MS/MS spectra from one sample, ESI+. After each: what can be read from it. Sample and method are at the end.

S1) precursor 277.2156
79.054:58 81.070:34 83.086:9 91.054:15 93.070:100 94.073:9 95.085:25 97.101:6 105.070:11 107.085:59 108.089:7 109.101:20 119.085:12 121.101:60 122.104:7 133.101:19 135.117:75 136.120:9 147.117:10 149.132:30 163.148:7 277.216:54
Composition C18H29O2+; not identified further. May be an in-source fragment. Estimated probability 1.00. It comes off at 304 s.
Annotated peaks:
- 79.054: C6H7+ (C12H22O2 lost)
- 81.070: C6H9+ (C12H20O2 lost)
- 83.086: C6H11+ (C12H18O2 lost)
- 91.054: C7H7+ (C11H22O2 lost)
- 93.070: C7H9+ (C11H20O2 lost)
- 95.085: C7H11+ (C11H18O2 lost)
- 97.101: C7H13+ (C11H16O2 lost)
- 105.070: C8H9+ (C10H20O2 lost)
- 107.085: C8H11+ (C10H18O2 lost)
- 109.101: C8H13+ (C10H16O2 lost)
- 119.085: C9H11+ (C9H18O2 lost)
- 121.101: C9H13+ (C9H16O2 lost)
- 133.101: C10H13+ (C8H16O2 lost)
- 135.117: C10H15+ (C8H14O2 lost)
- 147.117: C11H15+ (C7H14O2 lost)
- 149.132: C11H17+ (C7H12O2 lost)
- 163.148: C12H19+ (C6H10O2 lost)
- 277.216: C18H29O2+ (precursor)

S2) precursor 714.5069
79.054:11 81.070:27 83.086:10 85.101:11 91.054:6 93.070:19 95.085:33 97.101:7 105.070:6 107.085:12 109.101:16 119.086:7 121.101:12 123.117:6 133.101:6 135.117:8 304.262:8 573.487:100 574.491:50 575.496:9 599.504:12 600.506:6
Lipid: PE 34:3 (C39H72NO8P, [M+H]+). It comes off at 306 s.
Annotated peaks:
- 79.054: C6H7+
- 81.070: C6H9+
- 83.086: C6H11+
- 85.101: C6H13+
- 91.054: C7H7+
- 93.070: C7H9+
- 95.085: C7H11+
- 97.101: C7H13+
- 105.070: C8H9+
- 107.085: C8H11+
- 109.101: C8H13+
- 119.086: C9H11+
- 121.101: C9H13+
- 123.117: C9H15+
- 133.101: C10H13+
- 135.117: C10H15+
- 304.262: C20H34NO+
- 573.487: C37H65O4+ (C2H8NO4P lost)

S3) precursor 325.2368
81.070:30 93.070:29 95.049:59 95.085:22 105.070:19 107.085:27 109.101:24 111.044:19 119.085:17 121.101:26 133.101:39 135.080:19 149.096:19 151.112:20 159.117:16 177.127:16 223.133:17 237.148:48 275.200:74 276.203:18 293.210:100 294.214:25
C19H33O4+; most likely C19H32O4 as [M+H]+. No structure assigned. Estimated probability 0.93. It comes off at 306 s.
Annotated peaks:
- 81.070: C6H9+
- 93.070: C7H9+
- 95.049: C6H7O+
- 95.085: C7H11+
- 105.070: C8H9+
- 107.085: C8H11+
- 109.101: C8H13+
- 111.044: C6H7O2+
- 119.085: C9H11+
- 121.101: C9H13+
- 133.101: C10H13+ (C9H20O4 lost)
- 135.080: C9H11O+ (C10H22O3 lost)
- 149.096: C10H13O+ (C9H20O3 lost)
- 151.112: C10H15O+ (C9H18O3 lost)
- 159.117: C12H15+ (C7H18O4 lost)
- 177.127: C12H17O+ (C7H16O3 lost)
- 223.133: C13H19O3+ (C6H14O lost)
- 237.148: C14H21O3+ (C5H12O lost)
- 275.200: C18H27O2+ (CH6O2 lost)
- 293.210: C18H29O3+ (CH4O lost)

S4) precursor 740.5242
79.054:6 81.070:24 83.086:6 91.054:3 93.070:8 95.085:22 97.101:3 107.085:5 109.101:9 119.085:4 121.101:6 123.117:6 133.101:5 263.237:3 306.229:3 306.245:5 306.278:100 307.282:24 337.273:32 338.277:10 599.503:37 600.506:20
PE 36:4, C41H74NO8P, [M+H]+; phosphatidylethanolamine by its class-specific fragments. It comes off at 307 s.
Annotated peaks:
- 79.054: C6H7+
- 81.070: C6H9+
- 83.086: C6H11+
- 93.070: C7H9+
- 95.085: C7H11+
- 107.085: C8H11+
- 109.101: C8H13+
- 119.085: C9H11+
- 121.101: C9H13+
- 123.117: C9H15+
- 133.101: C10H13+
- 306.278: C20H36NO+
- 337.273: C21H37O3+
- 599.503: C39H67O4+ (C2H8NO4P lost)

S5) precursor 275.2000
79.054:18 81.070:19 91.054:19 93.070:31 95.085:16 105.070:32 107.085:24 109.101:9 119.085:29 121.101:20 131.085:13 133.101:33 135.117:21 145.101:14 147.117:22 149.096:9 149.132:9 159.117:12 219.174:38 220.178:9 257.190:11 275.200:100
Composition C18H27O2+; not identified further. Likely class: Fatty Acyls. Estimated probability 1.00. It comes off at 307 s.
Annotated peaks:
- 79.054: C6H7+ (C12H20O2 lost)
- 81.070: C6H9+ (C12H18O2 lost)
- 91.054: C7H7+ (C11H20O2 lost)
- 93.070: C7H9+ (C11H18O2 lost)
- 95.085: C7H11+ (C11H16O2 lost)
- 105.070: C8H9+ (C10H18O2 lost)
- 107.085: C8H11+ (C10H16O2 lost)
- 109.101: C8H13+ (C10H14O2 lost)
- 119.085: C9H11+ (C9H16O2 lost)
- 121.101: C9H13+ (C9H14O2 lost)
- 131.085: C10H11+ (C8H16O2 lost)
- 133.101: C10H13+ (C8H14O2 lost)
- 135.117: C10H15+ (C8H12O2 lost)
- 145.101: C11H13+ (C7H14O2 lost)
- 147.117: C11H15+ (C7H12O2 lost)
- 149.096: C10H13O+ (C8H14O lost)
- 149.132: C11H17+ (C7H10O2 lost)
- 159.117: C12H15+ (C6H12O2 lost)
- 219.174: C15H23O+ (C3H4O lost)
- 257.190: C18H25O+ (H2O lost)
- 275.200: C18H27O2+ (precursor)

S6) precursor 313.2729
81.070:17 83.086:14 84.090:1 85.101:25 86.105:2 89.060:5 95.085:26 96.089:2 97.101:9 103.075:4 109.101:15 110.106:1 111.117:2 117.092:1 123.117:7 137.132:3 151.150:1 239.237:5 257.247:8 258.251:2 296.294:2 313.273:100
Composition C19H37O3+; not identified further. Estimated probability 1.00. It comes off at 308 s.
Annotated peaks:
- 81.070: C6H9+
- 83.086: C6H11+
- 85.101: C6H13+
- 95.085: C7H11+
- 97.101: C7H13+
- 103.075: C5H11O2+
- 109.101: C8H13+
- 111.117: C8H15+
- 123.117: C9H15+ (C10H22O3 lost)
- 137.132: C10H17+ (C9H20O3 lost)
- 239.237: C16H31O+ (C3H6O2 lost)
- 257.247: C16H33O2+ (C3H4O lost)
- 313.273: C19H37O3+ (precursor)

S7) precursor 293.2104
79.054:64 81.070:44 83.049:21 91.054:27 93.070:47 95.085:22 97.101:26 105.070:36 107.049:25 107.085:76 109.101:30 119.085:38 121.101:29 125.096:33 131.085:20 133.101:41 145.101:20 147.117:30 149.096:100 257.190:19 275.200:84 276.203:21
Composition C18H29O3+; not identified further. Estimated probability 1.00. It comes off at 308 s.
Annotated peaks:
- 79.054: C6H7+
- 81.070: C6H9+
- 83.049: C5H7O+
- 91.054: C7H7+
- 93.070: C7H9+
- 95.085: C7H11+ (C11H18O3 lost)
- 97.101: C7H13+ (C11H16O3 lost)
- 105.070: C8H9+ (C10H20O3 lost)
- 107.049: C7H7O+ (C11H22O2 lost)
- 107.085: C8H11+ (C10H18O3 lost)
- 109.101: C8H13+ (C10H16O3 lost)
- 119.085: C9H11+ (C9H18O3 lost)
- 121.101: C9H13+ (C9H16O3 lost)
- 125.096: C8H13O+ (C10H16O2 lost)
- 131.085: C10H11+ (C8H18O3 lost)
- 133.101: C10H13+ (C8H16O3 lost)
- 145.101: C11H13+ (C7H16O3 lost)
- 147.117: C11H15+ (C7H14O3 lost)
- 149.096: C10H13O+ (C8H16O2 lost)
- 257.190: C18H25O+ (2 H2O lost)
- 275.200: C18H27O2+ (H2O lost)

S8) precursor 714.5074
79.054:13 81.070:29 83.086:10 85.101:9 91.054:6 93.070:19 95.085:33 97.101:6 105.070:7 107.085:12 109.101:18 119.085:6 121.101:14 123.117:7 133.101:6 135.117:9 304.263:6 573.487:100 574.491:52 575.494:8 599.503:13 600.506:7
Level 3: PE 34:3 | C39H72NO8P | [M+H]+. It comes off at 312 s.
Annotated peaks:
- 79.054: C6H7+
- 81.070: C6H9+
- 83.086: C6H11+
- 85.101: C6H13+
- 91.054: C7H7+
- 93.070: C7H9+
- 95.085: C7H11+
- 97.101: C7H13+
- 105.070: C8H9+
- 107.085: C8H11+
- 109.101: C8H13+
- 119.085: C9H11+
- 121.101: C9H13+
- 123.117: C9H15+
- 133.101: C10H13+
- 135.117: C10H15+
- 304.263: C20H34NO+
- 573.487: C37H65O4+ (C2H8NO4P lost)

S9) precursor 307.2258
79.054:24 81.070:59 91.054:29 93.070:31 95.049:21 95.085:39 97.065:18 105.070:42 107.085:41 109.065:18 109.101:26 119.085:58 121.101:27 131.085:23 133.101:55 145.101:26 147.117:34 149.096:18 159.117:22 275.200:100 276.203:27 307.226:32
Composition C19H31O3+; not identified further. Estimated probability 1.00. It comes off at 312 s.
Annotated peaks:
- 79.054: C6H7+
- 81.070: C6H9+
- 91.054: C7H7+
- 93.070: C7H9+
- 95.049: C6H7O+
- 95.085: C7H11+
- 97.065: C6H9O+
- 105.070: C8H9+
- 107.085: C8H11+
- 109.065: C7H9O+ (C12H22O2 lost)
- 109.101: C8H13+ (C11H18O3 lost)
- 119.085: C9H11+ (C10H20O3 lost)
- 121.101: C9H13+ (C10H18O3 lost)
- 131.085: C10H11+ (C9H20O3 lost)
- 133.101: C10H13+ (C9H18O3 lost)
- 145.101: C11H13+ (C8H18O3 lost)
- 147.117: C11H15+ (C8H16O3 lost)
- 149.096: C10H13O+ (C9H18O2 lost)
- 159.117: C12H15+ (C7H16O3 lost)
- 275.200: C18H27O2+ (CH4O lost)
- 307.226: C19H31O3+ (precursor)

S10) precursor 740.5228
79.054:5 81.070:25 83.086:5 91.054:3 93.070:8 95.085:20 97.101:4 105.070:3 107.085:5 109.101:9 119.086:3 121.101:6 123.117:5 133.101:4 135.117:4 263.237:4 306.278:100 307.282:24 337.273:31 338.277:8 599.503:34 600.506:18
Lipid: PE 36:4 (C41H74NO8P, [M+H]+). Sum composition; the individual chains are not resolved. It comes off at 313 s.
Annotated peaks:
- 79.054: C6H7+
- 81.070: C6H9+
- 83.086: C6H11+
- 93.070: C7H9+
- 95.085: C7H11+
- 107.085: C8H11+
- 109.101: C8H13+
- 121.101: C9H13+
- 123.117: C9H15+
- 133.101: C10H13+
- 135.117: C10H15+
- 306.278: C20H36NO+
- 337.273: C21H37O3+
- 599.503: C39H67O4+ (C2H8NO4P lost)

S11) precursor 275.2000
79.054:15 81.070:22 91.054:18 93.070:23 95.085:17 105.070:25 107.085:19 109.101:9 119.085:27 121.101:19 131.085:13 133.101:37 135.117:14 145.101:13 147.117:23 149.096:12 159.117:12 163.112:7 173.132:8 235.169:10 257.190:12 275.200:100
Composition C18H27O2+; not identified further. Estimated probability 1.00. It comes off at 313 s.
Annotated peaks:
- 79.054: C6H7+ (C12H20O2 lost)
- 81.070: C6H9+ (C12H18O2 lost)
- 91.054: C7H7+ (C11H20O2 lost)
- 93.070: C7H9+ (C11H18O2 lost)
- 95.085: C7H11+ (C11H16O2 lost)
- 105.070: C8H9+ (C10H18O2 lost)
- 107.085: C8H11+ (C10H16O2 lost)
- 109.101: C8H13+ (C10H14O2 lost)
- 119.085: C9H11+ (C9H16O2 lost)
- 121.101: C9H13+ (C9H14O2 lost)
- 131.085: C10H11+ (C8H16O2 lost)
- 133.101: C10H13+ (C8H14O2 lost)
- 135.117: C10H15+ (C8H12O2 lost)
- 145.101: C11H13+ (C7H14O2 lost)
- 147.117: C11H15+ (C7H12O2 lost)
- 149.096: C10H13O+ (C8H14O lost)
- 159.117: C12H15+ (C6H12O2 lost)
- 163.112: C11H15O+ (C7H12O lost)
- 173.132: C13H17+ (C5H10O2 lost)
- 235.169: C15H23O2+ (C3H4 lost)
- 257.190: C18H25O+ (H2O lost)
- 275.200: C18H27O2+ (precursor)

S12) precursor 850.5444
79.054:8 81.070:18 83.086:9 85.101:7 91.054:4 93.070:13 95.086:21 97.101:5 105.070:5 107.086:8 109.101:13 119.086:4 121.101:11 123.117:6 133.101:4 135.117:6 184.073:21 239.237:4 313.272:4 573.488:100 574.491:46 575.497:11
Composition C43H81NO13P+; not identified further. Estimated probability 0.99. It comes off at 315 s.
Annotated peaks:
- 79.054: C6H7+
- 81.070: C6H9+
- 83.086: C6H11+
- 85.101: C6H13+
- 91.054: C7H7+
- 93.070: C7H9+
- 95.086: C7H11+
- 97.101: C7H13+
- 105.070: C8H9+
- 107.086: C8H11+
- 109.101: C8H13+
- 121.101: C9H13+
- 123.117: C9H15+
- 133.101: C10H13+
- 135.117: C10H15+
- 184.073: C5H15NO4P+
- 573.488: C37H65O4+

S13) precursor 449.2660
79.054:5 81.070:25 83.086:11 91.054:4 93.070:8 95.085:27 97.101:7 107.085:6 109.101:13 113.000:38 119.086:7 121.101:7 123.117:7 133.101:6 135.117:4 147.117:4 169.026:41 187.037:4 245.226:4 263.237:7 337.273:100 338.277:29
C22H42O7P+; most likely C22H41O7P as [M+H]+. No structure assigned. Estimated probability 0.98. It comes off at 316 s.
Annotated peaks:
- 79.054: C6H7+
- 81.070: C6H9+
- 83.086: C6H11+
- 91.054: C7H7+
- 93.070: C7H9+
- 95.085: C7H11+
- 97.101: C7H13+
- 107.085: C8H11+
- 109.101: C8H13+
- 113.000: CH6O4P+
- 119.086: C9H11+
- 121.101: C9H13+
- 123.117: C9H15+
- 133.101: C10H13+
- 135.117: C10H15+
- 147.117: C11H15+
- 169.026: C4H10O5P+
- 187.037: C4H12O6P+
- 245.226: C18H29+
- 263.237: C18H31O+ (C4H11O6P lost)
- 337.273: C21H37O3+ (CH5O4P lost)
Ranked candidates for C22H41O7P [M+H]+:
- CCCCCC=CCC=CCCCCCCCC(=O)OCC(O)COP(=O)(O)OC (0.44)
- CCCCCC=CCC=CCCCCCCCC(=O)OC(CO)COP(=O)(O)OC (in silico) (0.05)
- other (0.51)

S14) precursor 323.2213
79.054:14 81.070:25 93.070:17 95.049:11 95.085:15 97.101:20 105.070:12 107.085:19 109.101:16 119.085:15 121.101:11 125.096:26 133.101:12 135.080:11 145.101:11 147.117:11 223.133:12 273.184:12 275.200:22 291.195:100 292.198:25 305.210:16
Composition C19H31O4+; not identified further. Estimated probability 1.00. It comes off at 316 s.
Annotated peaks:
- 79.054: C6H7+
- 81.070: C6H9+
- 93.070: C7H9+
- 95.049: C6H7O+
- 95.085: C7H11+
- 97.101: C7H13+
- 105.070: C8H9+
- 107.085: C8H11+
- 109.101: C8H13+
- 119.085: C9H11+
- 121.101: C9H13+
- 125.096: C8H13O+ (C11H18O3 lost)
- 133.101: C10H13+ (C9H18O4 lost)
- 135.080: C9H11O+ (C10H20O3 lost)
- 145.101: C11H13+ (C8H18O4 lost)
- 147.117: C11H15+ (C8H16O4 lost)
- 223.133: C13H19O3+ (C6H12O lost)
- 273.184: C18H25O2+ (CH6O2 lost)
- 275.200: C18H27O2+ (CH4O2 lost)
- 291.195: C18H27O3+ (CH4O lost)
- 305.210: C19H29O3+ (H2O lost)

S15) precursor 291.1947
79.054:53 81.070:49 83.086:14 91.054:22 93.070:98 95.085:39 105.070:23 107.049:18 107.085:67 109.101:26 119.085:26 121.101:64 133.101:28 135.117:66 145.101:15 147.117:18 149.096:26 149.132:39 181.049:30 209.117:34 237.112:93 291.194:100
Composition C18H27O3+; not identified further. Estimated probability 0.99. It comes off at 317 s.
Annotated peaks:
- 79.054: C6H7+
- 81.070: C6H9+
- 83.086: C6H11+
- 91.054: C7H7+
- 93.070: C7H9+ (C11H18O3 lost)
- 95.085: C7H11+ (C11H16O3 lost)
- 105.070: C8H9+ (C10H18O3 lost)
- 107.049: C7H7O+ (C11H20O2 lost)
- 107.085: C8H11+ (C10H16O3 lost)
- 109.101: C8H13+ (C10H14O3 lost)
- 119.085: C9H11+ (C9H16O3 lost)
- 121.101: C9H13+ (C9H14O3 lost)
- 133.101: C10H13+ (C8H14O3 lost)
- 135.117: C10H15+ (C8H12O3 lost)
- 145.101: C11H13+ (C7H14O3 lost)
- 147.117: C11H15+ (C7H12O3 lost)
- 149.096: C10H13O+ (C8H14O2 lost)
- 149.132: C11H17+ (C7H10O3 lost)
- 209.117: C12H17O3+ (C6H10 lost)
- 291.194: C18H27O3+ (precursor)

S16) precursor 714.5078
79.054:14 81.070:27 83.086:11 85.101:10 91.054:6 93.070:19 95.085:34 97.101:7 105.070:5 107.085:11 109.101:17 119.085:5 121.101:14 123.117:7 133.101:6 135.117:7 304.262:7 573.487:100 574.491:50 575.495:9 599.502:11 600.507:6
Level 3: PE 34:3 | C39H72NO8P | [M+H]+. It comes off at 317 s.
Annotated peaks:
- 79.054: C6H7+
- 81.070: C6H9+
- 83.086: C6H11+
- 85.101: C6H13+
- 91.054: C7H7+
- 93.070: C7H9+
- 95.085: C7H11+
- 97.101: C7H13+
- 105.070: C8H9+
- 107.085: C8H11+
- 109.101: C8H13+
- 119.085: C9H11+
- 121.101: C9H13+
- 123.117: C9H15+
- 133.101: C10H13+
- 135.117: C10H15+
- 304.262: C20H34NO+
- 573.487: C37H65O4+ (C2H8NO4P lost)

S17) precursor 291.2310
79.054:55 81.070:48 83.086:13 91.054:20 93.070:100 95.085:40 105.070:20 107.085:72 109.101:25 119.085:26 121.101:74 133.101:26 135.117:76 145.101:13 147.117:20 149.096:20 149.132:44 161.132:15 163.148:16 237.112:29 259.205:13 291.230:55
Composition C19H31O2+; not identified further. Estimated probability 1.00. It comes off at 317 s.
Annotated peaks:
- 79.054: C6H7+
- 81.070: C6H9+
- 83.086: C6H11+
- 91.054: C7H7+
- 93.070: C7H9+ (C12H22O2 lost)
- 95.085: C7H11+ (C12H20O2 lost)
- 105.070: C8H9+ (C11H22O2 lost)
- 107.085: C8H11+ (C11H20O2 lost)
- 109.101: C8H13+ (C11H18O2 lost)
- 119.085: C9H11+ (C10H20O2 lost)
- 121.101: C9H13+ (C10H18O2 lost)
- 133.101: C10H13+ (C9H18O2 lost)
- 135.117: C10H15+ (C9H16O2 lost)
- 145.101: C11H13+ (C8H18O2 lost)
- 147.117: C11H15+ (C8H16O2 lost)
- 149.096: C10H13O+ (C9H18O lost)
- 149.132: C11H17+ (C8H14O2 lost)
- 161.132: C12H17+ (C7H14O2 lost)
- 163.148: C12H19+ (C7H12O2 lost)
- 259.205: C18H27O+ (CH4O lost)
- 291.230: C19H31O2+ (precursor)

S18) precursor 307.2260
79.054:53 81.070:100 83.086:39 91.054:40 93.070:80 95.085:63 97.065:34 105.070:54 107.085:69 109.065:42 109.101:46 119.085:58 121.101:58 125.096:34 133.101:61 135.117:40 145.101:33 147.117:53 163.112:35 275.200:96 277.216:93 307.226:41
Composition C19H31O3+; not identified further. Estimated probability 1.00. It comes off at 318 s.
Annotated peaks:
- 79.054: C6H7+
- 81.070: C6H9+
- 83.086: C6H11+
- 91.054: C7H7+
- 93.070: C7H9+
- 95.085: C7H11+
- 97.065: C6H9O+
- 105.070: C8H9+
- 107.085: C8H11+
- 109.065: C7H9O+ (C12H22O2 lost)
- 109.101: C8H13+ (C11H18O3 lost)
- 119.085: C9H11+ (C10H20O3 lost)
- 121.101: C9H13+ (C10H18O3 lost)
- 125.096: C8H13O+ (C11H18O2 lost)
- 133.101: C10H13+ (C9H18O3 lost)
- 135.117: C10H15+ (C9H16O3 lost)
- 145.101: C11H13+ (C8H18O3 lost)
- 147.117: C11H15+ (C8H16O3 lost)
- 163.112: C11H15O+ (C8H16O2 lost)
- 275.200: C18H27O2+ (CH4O lost)
- 277.216: C18H29O2+ (CH2O lost)
- 307.226: C19H31O3+ (precursor)
Ranked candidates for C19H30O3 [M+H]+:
- CCC=CCC1=C(CCCCCCCC(=O)OC)CCC1=O (in silico) (0.07)
- CCCC=CC1=C(CCCCCCCC(=O)OC)C(=O)CC1 (0.04)
- other (0.89)

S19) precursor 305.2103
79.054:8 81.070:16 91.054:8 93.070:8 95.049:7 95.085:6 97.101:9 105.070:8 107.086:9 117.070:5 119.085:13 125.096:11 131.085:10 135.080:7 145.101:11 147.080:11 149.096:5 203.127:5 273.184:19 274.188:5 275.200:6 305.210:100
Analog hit: FA 18:3;O2 | [M+H-H2O]+ | delta +12.0000 | +C. (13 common, 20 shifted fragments) That gives C19H29O3+. Treat the relationship as a lead only. Possibly an in-source product of S14. It comes off at 318 s.
Annotated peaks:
- 79.054: C6H7+
- 81.070: C6H9+
- 91.054: C7H7+
- 93.070: C7H9+
- 95.049: C6H7O+
- 95.085: C7H11+
- 97.101: C7H13+
- 105.070: C8H9+
- 107.086: C8H11+ (C11H18O3 lost)
- 117.070: C9H9+ (C10H20O3 lost)
- 119.085: C9H11+ (C10H18O3 lost)
- 125.096: C8H13O+ (C11H16O2 lost)
- 131.085: C10H11+ (C9H18O3 lost)
- 135.080: C9H11O+ (C10H18O2 lost)
- 145.101: C11H13+ (C8H16O3 lost)
- 147.080: C10H11O+ (C9H18O2 lost)
- 149.096: C10H13O+ (C9H16O2 lost)
- 275.200: C18H27O2+ (CH2O lost)
- 305.210: C19H29O3+ (precursor)

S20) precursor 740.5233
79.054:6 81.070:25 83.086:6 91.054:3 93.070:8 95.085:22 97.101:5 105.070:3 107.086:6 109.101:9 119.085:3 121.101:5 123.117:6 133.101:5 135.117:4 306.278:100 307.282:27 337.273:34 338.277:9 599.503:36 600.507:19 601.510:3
phosphatidylethanolamine; PE 36:4; C41H74NO8P; [M+H]+. It comes off at 319 s.
Annotated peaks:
- 79.054: C6H7+
- 81.070: C6H9+
- 83.086: C6H11+
- 93.070: C7H9+
- 95.085: C7H11+
- 97.101: C7H13+
- 107.086: C8H11+
- 109.101: C8H13+
- 121.101: C9H13+
- 123.117: C9H15+
- 133.101: C10H13+
- 306.278: C20H36NO+
- 337.273: C21H37O3+
- 599.503: C39H67O4+ (C2H8NO4P lost)

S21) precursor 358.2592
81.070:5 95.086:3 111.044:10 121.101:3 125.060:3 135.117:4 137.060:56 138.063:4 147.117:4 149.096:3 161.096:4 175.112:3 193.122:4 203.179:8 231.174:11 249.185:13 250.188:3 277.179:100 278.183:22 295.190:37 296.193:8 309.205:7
C19H36NO5+; most likely C19H32O5 as [M+NH4]+. No structure assigned. Estimated probability 0.99. It comes off at 322 s.
Annotated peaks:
- 81.070: C6H9+
- 111.044: C6H7O2+
- 135.117: C10H15+
- 137.060: C8H9O2+
- 147.117: C11H15+
- 231.174: C16H23O+ (C3H13NO4 lost)
- 249.185: C16H25O2+ (C3H11NO3 lost)
- 277.179: C17H25O3+ (C2H11NO2 lost)
- 295.190: C17H27O4+ (C2H9NO lost)
- 309.205: C18H29O4+ (CH7NO lost)
Ranked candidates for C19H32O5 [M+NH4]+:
- COC(=O)CCCCCCCCCCC1(OC)OC(=O)C(C)=C1C (0.38)
- other (0.62)

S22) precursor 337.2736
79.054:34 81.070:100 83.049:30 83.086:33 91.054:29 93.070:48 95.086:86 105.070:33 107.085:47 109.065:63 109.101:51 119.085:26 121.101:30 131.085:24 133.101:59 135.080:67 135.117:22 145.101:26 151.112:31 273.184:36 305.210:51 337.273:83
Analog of 5-(1,2,4a,5-tetramethyl-7-oxo-3,4,8,8a-tetrahydro-2H-naphthalen-1-yl)-3-methylpentanoic acid (CC1=CC(=O)CC2C1(C)CCC(C)C2(C)CCC(C)CC(=O)O); mass difference +16.0313, +CH4. (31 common, 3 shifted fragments) Likely C21H36O3, observed as [M+H]+. Treat the relationship as a lead only. May be an in-source fragment of S20. It comes off at 322 s.
Annotated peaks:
- 79.054: C6H7+
- 81.070: C6H9+
- 83.049: C5H7O+
- 83.086: C6H11+
- 91.054: C7H7+
- 93.070: C7H9+
- 95.086: C7H11+
- 105.070: C8H9+
- 107.085: C8H11+
- 109.065: C7H9O+
- 109.101: C8H13+
- 119.085: C9H11+
- 121.101: C9H13+
- 131.085: C10H11+
- 133.101: C10H13+
- 135.080: C9H11O+
- 135.117: C10H15+
- 145.101: C11H13+ (C10H24O3 lost)
- 151.112: C10H15O+ (C11H22O2 lost)
- 337.273: C21H37O3+ (precursor)

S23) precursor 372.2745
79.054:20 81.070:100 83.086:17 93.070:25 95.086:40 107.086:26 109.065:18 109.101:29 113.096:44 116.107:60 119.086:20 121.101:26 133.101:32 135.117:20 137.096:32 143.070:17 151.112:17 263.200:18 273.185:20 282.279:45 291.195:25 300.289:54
Composition C20H38NO5+; not identified further. Estimated probability 1.00. It comes off at 322 s.
Annotated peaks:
- 79.054: C6H7+
- 81.070: C6H9+
- 83.086: C6H11+
- 93.070: C7H9+
- 95.086: C7H11+
- 107.086: C8H11+
- 109.065: C7H9O+
- 109.101: C8H13+
- 113.096: C7H13O+
- 119.086: C9H11+
- 121.101: C9H13+
- 133.101: C10H13+
- 135.117: C10H15+
- 137.096: C9H13O+
- 143.070: C7H11O3+
- 151.112: C10H15O+
- 263.200: C17H27O2+ (C3H11NO3 lost)
- 273.185: C18H25O2+ (C2H13NO3 lost)
- 282.279: C18H36NO+ (C2H2O4 lost)
- 291.195: C18H27O3+ (C2H11NO2 lost)
- 300.289: C18H38NO2+ (C2O3 lost)

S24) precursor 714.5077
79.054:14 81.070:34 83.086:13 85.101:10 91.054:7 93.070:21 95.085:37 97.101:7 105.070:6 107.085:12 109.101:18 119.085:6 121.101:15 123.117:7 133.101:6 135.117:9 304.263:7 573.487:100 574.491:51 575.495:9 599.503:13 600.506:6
Lipid: PE 34:3 (C39H72NO8P, [M+H]+). It comes off at 323 s.
Annotated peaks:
- 79.054: C6H7+
- 81.070: C6H9+
- 83.086: C6H11+
- 85.101: C6H13+
- 91.054: C7H7+
- 93.070: C7H9+
- 95.085: C7H11+
- 97.101: C7H13+
- 105.070: C8H9+
- 107.085: C8H11+
- 109.101: C8H13+
- 119.085: C9H11+
- 121.101: C9H13+
- 123.117: C9H15+
- 133.101: C10H13+
- 135.117: C10H15+
- 304.263: C20H34NO+
- 573.487: C37H65O4+ (C2H8NO4P lost)

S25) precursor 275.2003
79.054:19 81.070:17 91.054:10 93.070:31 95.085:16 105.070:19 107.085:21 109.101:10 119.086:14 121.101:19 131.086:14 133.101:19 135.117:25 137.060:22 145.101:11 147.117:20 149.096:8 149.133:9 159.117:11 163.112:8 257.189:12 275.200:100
Composition C18H27O2+; not identified further. Estimated probability 1.00. It comes off at 323 s.
Annotated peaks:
- 79.054: C6H7+ (C12H20O2 lost)
- 81.070: C6H9+ (C12H18O2 lost)
- 91.054: C7H7+ (C11H20O2 lost)
- 93.070: C7H9+ (C11H18O2 lost)
- 95.085: C7H11+ (C11H16O2 lost)
- 105.070: C8H9+ (C10H18O2 lost)
- 107.085: C8H11+ (C10H16O2 lost)
- 109.101: C8H13+ (C10H14O2 lost)
- 119.086: C9H11+ (C9H16O2 lost)
- 121.101: C9H13+ (C9H14O2 lost)
- 131.086: C10H11+ (C8H16O2 lost)
- 133.101: C10H13+ (C8H14O2 lost)
- 135.117: C10H15+ (C8H12O2 lost)
- 137.060: C8H9O2+ (C10H18 lost)
- 145.101: C11H13+ (C7H14O2 lost)
- 147.117: C11H15+ (C7H12O2 lost)
- 149.096: C10H13O+ (C8H14O lost)
- 149.133: C11H17+ (C7H10O2 lost)
- 159.117: C12H15+ (C6H12O2 lost)
- 163.112: C11H15O+ (C7H12O lost)
- 257.189: C18H25O+ (H2O lost)
- 275.200: C18H27O2+ (precursor)

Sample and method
Species: Zea mays with Bacillus subtilis
Acquired on: Q-Exactive
Preparation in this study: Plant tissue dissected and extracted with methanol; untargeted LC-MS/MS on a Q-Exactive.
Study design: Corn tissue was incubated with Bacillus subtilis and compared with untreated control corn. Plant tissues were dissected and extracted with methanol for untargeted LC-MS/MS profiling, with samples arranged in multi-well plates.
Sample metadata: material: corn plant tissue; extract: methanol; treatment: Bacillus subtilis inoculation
Project: Corn-Bacillus Interaction V
Accession: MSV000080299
